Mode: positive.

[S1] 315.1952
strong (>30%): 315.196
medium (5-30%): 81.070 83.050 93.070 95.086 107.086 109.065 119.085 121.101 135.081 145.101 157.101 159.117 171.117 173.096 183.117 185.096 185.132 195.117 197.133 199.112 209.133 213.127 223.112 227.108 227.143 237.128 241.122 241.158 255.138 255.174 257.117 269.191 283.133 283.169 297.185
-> Composition C20H27O3+; not identified further. Observed at 10.0 min.

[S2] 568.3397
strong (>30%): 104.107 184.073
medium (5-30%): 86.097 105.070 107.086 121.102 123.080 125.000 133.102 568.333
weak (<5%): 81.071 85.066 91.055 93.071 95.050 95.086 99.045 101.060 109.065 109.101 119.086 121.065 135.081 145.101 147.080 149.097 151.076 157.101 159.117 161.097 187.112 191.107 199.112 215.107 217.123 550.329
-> LPC 22:6, C30H50NO7P, [M+H]+; lysophosphatidylcholine by its class-specific fragments. The chain is known only by its carbons and double bonds. Observed at 10.0 min.

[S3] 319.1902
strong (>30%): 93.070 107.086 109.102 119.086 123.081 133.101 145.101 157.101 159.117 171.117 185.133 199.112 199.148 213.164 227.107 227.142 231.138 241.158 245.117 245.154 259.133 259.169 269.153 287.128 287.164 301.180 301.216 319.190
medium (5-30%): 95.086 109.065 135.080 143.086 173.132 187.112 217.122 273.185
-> Composition C19H27O4+; not identified further. May be an in-source fragment. Observed at 10.1 min.

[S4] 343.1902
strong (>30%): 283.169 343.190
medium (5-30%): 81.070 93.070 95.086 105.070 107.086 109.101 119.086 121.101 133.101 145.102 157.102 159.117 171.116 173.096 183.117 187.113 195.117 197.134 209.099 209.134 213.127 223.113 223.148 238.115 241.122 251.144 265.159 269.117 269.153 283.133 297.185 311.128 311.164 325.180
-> Composition C21H27O4+; not identified further. Observed at 10.1 min.

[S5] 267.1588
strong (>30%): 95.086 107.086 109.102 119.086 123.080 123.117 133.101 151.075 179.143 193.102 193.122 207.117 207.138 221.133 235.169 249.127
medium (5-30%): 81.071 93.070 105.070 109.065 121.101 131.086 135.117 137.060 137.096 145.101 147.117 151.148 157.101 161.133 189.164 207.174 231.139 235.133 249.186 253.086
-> Composition C15H23O4+; not identified further. Observed at 10.1 min.

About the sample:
Source given for the study: environmental samples
MS platform: Q Exactive
Preparation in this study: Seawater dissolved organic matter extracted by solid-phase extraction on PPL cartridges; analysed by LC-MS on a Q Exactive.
Extract: solid-phase extraction, PPL cartridge
Setting: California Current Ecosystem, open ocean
Material: seawater dissolved organic matter
Study: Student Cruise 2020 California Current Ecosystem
